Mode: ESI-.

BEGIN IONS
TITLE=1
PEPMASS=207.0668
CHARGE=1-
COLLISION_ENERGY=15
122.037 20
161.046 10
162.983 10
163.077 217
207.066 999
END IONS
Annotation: Likely formula C11H12O4 ([M-H]-, ion C11H11O4-).
Peak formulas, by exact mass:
207.066 precursor
163.077 C10H11O2- (CO2 lost)

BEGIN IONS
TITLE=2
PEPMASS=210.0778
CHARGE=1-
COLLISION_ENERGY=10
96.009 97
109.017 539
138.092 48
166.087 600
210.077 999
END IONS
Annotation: The ion is C10H12NO4-.
Peak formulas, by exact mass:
210.077 precursor
166.087 C9H12NO2- (CO2 lost)
138.092 C8H12NO- (C2O3 lost)
109.017 C5H3NO2-•
96.009 C4H2NO2- (C6H10O2 lost)

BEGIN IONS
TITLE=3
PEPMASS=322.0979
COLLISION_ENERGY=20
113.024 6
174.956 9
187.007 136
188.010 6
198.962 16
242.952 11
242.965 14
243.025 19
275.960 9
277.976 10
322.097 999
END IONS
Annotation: Unknown.

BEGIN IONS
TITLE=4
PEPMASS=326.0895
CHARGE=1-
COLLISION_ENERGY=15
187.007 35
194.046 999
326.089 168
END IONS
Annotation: Likely formula C14H17NO8 ([M-H]-, ion C14H16NO8-).
Peak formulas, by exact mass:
326.089 precursor
194.046 C9H8NO4- (C5H8O4 lost)

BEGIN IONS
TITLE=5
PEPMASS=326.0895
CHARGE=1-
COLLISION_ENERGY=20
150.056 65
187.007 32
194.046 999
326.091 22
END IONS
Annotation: Likely formula C14H17NO8 ([M-H]-, ion C14H16NO8-).
Peak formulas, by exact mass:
326.091 precursor
194.046 C9H8NO4- (C5H8O4 lost)
150.056 C8H8NO2- (C6H8O6 lost)

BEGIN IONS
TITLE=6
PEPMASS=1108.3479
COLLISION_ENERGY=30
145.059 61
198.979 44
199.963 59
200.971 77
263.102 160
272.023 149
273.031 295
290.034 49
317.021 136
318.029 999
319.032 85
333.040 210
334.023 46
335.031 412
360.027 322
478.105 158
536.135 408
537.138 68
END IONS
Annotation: Unassigned.

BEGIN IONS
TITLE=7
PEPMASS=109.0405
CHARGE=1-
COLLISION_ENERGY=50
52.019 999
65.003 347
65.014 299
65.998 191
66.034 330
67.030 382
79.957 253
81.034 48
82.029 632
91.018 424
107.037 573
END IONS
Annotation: Likely formula C5H6N2O ([M-H]-, ion C5H5N2O-).
Ranked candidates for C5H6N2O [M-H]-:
28% 2-amino-3-hydroxypyridine, Nc1ncccc1O
4% 5-amino-1H-pyridin-2-one, Nc1ccc(=O)[nH]c1
3% 1,7-dihydrodiazepin-6-one, O=C1C=CC=NNC1
65% none of these
Peak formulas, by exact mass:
82.029 C4H4NO- (HCN lost)
67.030 C3H3N2- (C2H2O lost)
66.034 C4H4N- (HNCO lost)
65.998 C3NO- (C2H5N lost)
65.014 C3HN2- (C2H4O lost)
65.003 C4HO- (CH4N2 lost)
52.019 C3H2N- (C2H3NO lost)

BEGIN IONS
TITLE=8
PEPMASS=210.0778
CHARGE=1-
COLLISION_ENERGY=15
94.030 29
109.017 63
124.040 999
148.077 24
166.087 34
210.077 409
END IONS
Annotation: Likely formula C10H13NO4 ([M-H]-, ion C10H12NO4-).
Ranked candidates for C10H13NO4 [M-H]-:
8% 4-[2-formyl-5-(hydroxymethyl)pyrrol-1-yl]butanoic acid, O=Cc1ccc(CO)n1CCCC(=O)O
6% 4-(3-hydroxy-2-methyl-4-oxo-1-pyridinyl)butanoic acid, Cc1c(O)c(=O)ccn1CCCC(=O)O
86% none of these
Peak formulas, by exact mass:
210.077 precursor
124.040 C6H6NO2- (C4H6O2 lost)

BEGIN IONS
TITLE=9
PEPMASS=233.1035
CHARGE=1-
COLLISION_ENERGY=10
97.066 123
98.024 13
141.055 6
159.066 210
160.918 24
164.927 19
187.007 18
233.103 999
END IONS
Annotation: The ion is C10H17O6-. Likely class: Hydroxy acids and derivatives.
Peak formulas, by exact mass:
233.103 precursor
159.066 C7H11O4- (C3H6O2 lost)
97.066 C6H9O- (C4H8O5 lost)

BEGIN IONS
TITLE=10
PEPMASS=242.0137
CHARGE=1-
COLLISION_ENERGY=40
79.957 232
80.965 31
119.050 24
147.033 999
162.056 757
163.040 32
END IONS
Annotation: Best ion formula, uncertain: C9H8NO5S-.
Peak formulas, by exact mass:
162.056 C9H8NO2- (SO3 lost)
147.033 C8H5NO2-•

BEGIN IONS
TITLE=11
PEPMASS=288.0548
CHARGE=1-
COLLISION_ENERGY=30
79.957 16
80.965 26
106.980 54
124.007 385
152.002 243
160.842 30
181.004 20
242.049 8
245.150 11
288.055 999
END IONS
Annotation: Likely formula C11H15NO6S ([M-H]-, ion C11H14NO6S-).
Ranked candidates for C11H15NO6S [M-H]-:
17% O=C(NCCS(=O)(=O)O)C(O)Cc1ccc(O)cc1 (in silico)
83% none of these
Peak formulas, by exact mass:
288.055 precursor
152.002 C3H6NO4S- (C8H8O2 lost)
124.007 C2H6NO3S- (C9H8O3 lost)
106.980 C2H3O3S- (C9H11NO3 lost)
80.965 HO3S-

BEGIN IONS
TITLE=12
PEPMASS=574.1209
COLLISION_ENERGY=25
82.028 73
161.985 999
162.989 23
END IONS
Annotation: No annotation.

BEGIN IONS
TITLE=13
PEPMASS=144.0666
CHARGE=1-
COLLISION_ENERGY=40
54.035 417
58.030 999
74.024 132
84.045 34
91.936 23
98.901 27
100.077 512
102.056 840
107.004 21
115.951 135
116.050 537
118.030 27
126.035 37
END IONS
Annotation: Likely formula C6H11NO3 ([M-H]-, ion C6H10NO3-). Likely class: Carboxylic acids and derivatives.
Ranked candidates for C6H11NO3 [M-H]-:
50% 4-acetamidobutanoate, CC(=O)NCCCC(=O)O
5% 2-acetamidobutanoic acid, CCC(NC(C)=O)C(=O)O
45% none of these
Peak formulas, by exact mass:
102.056 C4H8NO2- (C2H2O lost)
100.077 C5H10NO- (CO2 lost)
74.024 C2H4NO2- (C4H6O lost)
58.030 C2H4NO- (C4H6O2 lost)
54.035 C3H4N- (C3H6O3 lost)

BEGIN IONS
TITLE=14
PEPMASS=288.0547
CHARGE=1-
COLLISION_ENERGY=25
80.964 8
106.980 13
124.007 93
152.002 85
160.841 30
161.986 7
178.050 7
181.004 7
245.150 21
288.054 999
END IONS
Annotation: Likely formula C11H15NO6S ([M-H]-, ion C11H14NO6S-).
Ranked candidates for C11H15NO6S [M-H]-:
17% O=C(NCCS(=O)(=O)O)C(O)Cc1ccc(O)cc1 (in silico)
83% none of these
Peak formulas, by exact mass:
288.054 precursor
178.050 C9H8NO3- (C2H6O3S lost)
161.986 C4H4NO4S- (C7H10O2 lost)
152.002 C3H6NO4S- (C8H8O2 lost)
124.007 C2H6NO3S- (C9H8O3 lost)
106.980 C2H3O3S- (C9H11NO3 lost)
80.964 HO3S-

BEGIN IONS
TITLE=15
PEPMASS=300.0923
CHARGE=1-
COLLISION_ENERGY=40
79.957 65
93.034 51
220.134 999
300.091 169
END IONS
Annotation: Likely formula C13H19NO5S ([M-H]-, ion C13H18NO5S-). Likely class: Organic sulfuric acids and derivatives.
Peak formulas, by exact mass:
300.091 precursor
220.134 C13H18NO2- (SO3 lost)
93.034 C6H5O-

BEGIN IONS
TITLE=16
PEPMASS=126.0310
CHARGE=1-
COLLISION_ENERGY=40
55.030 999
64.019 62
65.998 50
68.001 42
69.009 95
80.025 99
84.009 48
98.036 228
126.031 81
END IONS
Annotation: The ion is C4H4N3O2-.
Peak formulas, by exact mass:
126.031 precursor
98.036 C3H4N3O- (CO lost)
84.009 C3H2NO2- (CH2N2 lost)
80.025 C3H2N3- (CH2O2 lost)
69.009 C2HN2O- (C2H3NO lost)
65.998 C3NO- (CH4N2O lost)
55.030 C2H3N2- (C2HNO2 lost)

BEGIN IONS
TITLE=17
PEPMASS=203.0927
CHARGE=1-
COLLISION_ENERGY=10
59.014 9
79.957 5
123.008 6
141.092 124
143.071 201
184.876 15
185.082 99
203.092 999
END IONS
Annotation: The ion is C9H15O5-. Likely class: Hydroxy acids and derivatives.
Peak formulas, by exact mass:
203.092 precursor
185.082 C9H13O4- (H2O lost)
143.071 C7H11O3- (C2H4O2 lost)
141.092 C8H13O2- (CH2O3 lost)
59.014 C2H3O2- (C7H12O3 lost)

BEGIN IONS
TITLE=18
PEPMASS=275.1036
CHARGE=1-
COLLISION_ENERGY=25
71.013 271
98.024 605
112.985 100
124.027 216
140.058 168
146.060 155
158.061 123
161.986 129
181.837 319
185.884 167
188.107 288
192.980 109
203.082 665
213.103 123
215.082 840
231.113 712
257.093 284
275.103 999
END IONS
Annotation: The ion is C14H15N2O4-. Likely class: Carboxylic acids and derivatives.
Peak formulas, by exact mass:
275.103 precursor
257.093 C14H13N2O3- (H2O lost)
231.113 C13H15N2O2- (CO2 lost)
215.082 C12H11N2O2- (C2H4O2 lost)
213.103 C13H13N2O- (CH2O3 lost)
203.082 C11H11N2O2- (C3H4O2 lost)
188.107 C12H14NO- (C2HNO3 lost)
158.061 C10H8NO- (C4H7NO3 lost)
146.060 C9H8NO- (C5H7NO3 lost)
140.058 C6H8N2O2-•
124.027 C5H4N2O2-•
98.024 C4H4NO2- (C10H11NO2 lost)
71.013 C3H3O2-

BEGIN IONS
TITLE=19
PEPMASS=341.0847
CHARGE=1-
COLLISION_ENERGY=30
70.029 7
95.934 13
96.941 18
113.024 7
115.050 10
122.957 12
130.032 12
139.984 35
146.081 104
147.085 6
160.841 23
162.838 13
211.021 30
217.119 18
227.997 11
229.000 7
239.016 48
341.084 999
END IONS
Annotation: Likely formula C11H22N2O6S2 ([M-H]-, ion C11H21N2O6S2-). Likely class: Carboxylic acids and derivatives.
Ranked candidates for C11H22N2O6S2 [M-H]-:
12% CC(C)(CO)C(O)C(=O)NCCC(=O)NCCS(=O)(=O)S (in silico)
88% none of these
Peak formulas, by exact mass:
341.084 precursor
239.016 C6H11N2O4S2- (C5H10O2 lost)
229.000 C9H9O3S2- (C2H12N2O3 lost)
217.119 C9H17N2O4- (C2H4O2S2 lost)
211.021 C5H11N2O3S2- (C6H10O3 lost)
146.081 C6H12NO3- (C5H9NO3S2 lost)
139.984 C2H6NO2S2-
130.032 C5H8NOS-
122.957 C2H3O2S2-
115.050 C4H7N2O2-
113.024 C5H5O3-
96.941 HO2S2-
70.029 C3H4NO-

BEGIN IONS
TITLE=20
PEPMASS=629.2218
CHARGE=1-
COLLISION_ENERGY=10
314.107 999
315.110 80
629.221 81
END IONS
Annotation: The ion is C28H41N2O10S2-. Likely class: Organic sulfuric acids and derivatives. Another ion of the same compound would help confirm this.

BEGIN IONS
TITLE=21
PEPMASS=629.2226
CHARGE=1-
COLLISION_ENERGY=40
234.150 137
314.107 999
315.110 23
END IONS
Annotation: The ion is C28H41N2O10S2-. Likely class: Organic sulfuric acids and derivatives. Another ion of the same compound would help confirm this.
Peak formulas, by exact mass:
234.150 C14H20NO2-

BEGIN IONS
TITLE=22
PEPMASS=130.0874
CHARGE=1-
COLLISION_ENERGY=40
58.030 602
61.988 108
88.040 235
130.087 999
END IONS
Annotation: The ion is C6H12NO2-.
Peak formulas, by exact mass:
130.087 precursor
88.040 C3H6NO2- (C3H6 lost)
58.030 C2H4NO- (C4H8O lost)

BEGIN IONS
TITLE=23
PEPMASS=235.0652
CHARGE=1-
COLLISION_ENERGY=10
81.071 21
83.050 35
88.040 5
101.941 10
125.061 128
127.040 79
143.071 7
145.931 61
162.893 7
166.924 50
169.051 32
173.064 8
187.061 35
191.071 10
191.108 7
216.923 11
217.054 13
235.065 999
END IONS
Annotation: Likely formula C9H16O5S ([M-H]-, ion C9H15O5S-).
Peak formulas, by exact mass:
235.065 precursor
217.054 C9H13O4S- (H2O lost)
187.061 C8H11O5- (CH4S lost)
173.064 C8H13O2S- (CH2O3 lost)
169.051 C8H9O4- (CH6OS lost)
143.071 C7H11O3- (C2H4O2S lost)
127.040 C6H7O3- (C3H8O2S lost)
125.061 C7H9O2- (C2H6O3S lost)
83.050 C5H7O- (C4H8O4S lost)
81.071 C6H9- (C3H6O5S lost)

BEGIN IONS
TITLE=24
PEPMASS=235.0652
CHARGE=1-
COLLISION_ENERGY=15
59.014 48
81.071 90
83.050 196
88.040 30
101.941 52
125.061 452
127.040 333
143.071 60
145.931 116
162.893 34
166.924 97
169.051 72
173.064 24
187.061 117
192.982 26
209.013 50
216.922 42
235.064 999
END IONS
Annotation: Likely formula C9H16O5S ([M-H]-, ion C9H15O5S-).
Peak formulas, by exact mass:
235.064 precursor
187.061 C8H11O5- (CH4S lost)
173.064 C8H13O2S- (CH2O3 lost)
169.051 C8H9O4- (CH6OS lost)
143.071 C7H11O3- (C2H4O2S lost)
127.040 C6H7O3- (C3H8O2S lost)
125.061 C7H9O2- (C2H6O3S lost)
83.050 C5H7O- (C4H8O4S lost)
81.071 C6H9- (C3H6O5S lost)
59.014 C2H3O2- (C7H12O3S lost)

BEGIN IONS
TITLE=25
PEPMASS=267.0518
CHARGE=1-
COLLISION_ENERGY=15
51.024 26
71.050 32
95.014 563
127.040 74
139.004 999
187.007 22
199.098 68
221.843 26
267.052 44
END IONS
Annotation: Best ion formula, uncertain: C12H11O7-.
Peak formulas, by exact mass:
267.052 precursor
127.040 C6H7O3- (C6H4O4 lost)
95.014 C5H3O2- (C7H8O5 lost)

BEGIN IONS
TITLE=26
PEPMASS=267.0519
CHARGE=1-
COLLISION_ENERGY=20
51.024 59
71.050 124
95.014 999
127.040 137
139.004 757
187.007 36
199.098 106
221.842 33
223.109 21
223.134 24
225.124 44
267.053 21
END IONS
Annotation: Best ion formula, uncertain: C12H11O7-.
Peak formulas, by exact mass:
267.053 precursor
127.040 C6H7O3- (C6H4O4 lost)
95.014 C5H3O2- (C7H8O5 lost)
71.050 C4H7O- (C8H4O6 lost)
51.024 C4H3-

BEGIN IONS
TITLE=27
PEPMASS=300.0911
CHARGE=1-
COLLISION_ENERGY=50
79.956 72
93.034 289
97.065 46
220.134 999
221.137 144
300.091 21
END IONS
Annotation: Likely formula C13H19NO5S ([M-H]-, ion C13H18NO5S-). Likely class: Organic sulfuric acids and derivatives.
Peak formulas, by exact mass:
300.091 precursor
220.134 C13H18NO2- (SO3 lost)
97.065 C6H9O-
93.034 C6H5O-

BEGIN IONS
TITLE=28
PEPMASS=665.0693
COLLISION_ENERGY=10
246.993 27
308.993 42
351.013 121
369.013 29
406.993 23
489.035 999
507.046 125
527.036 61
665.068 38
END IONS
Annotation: Unassigned.

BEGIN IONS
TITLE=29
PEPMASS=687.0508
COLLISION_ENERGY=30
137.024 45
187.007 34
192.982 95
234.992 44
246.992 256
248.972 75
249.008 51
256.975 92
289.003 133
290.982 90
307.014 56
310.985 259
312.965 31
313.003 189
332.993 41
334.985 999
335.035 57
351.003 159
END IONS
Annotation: Unassigned.

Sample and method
Study organism: Homo sapiens
Study: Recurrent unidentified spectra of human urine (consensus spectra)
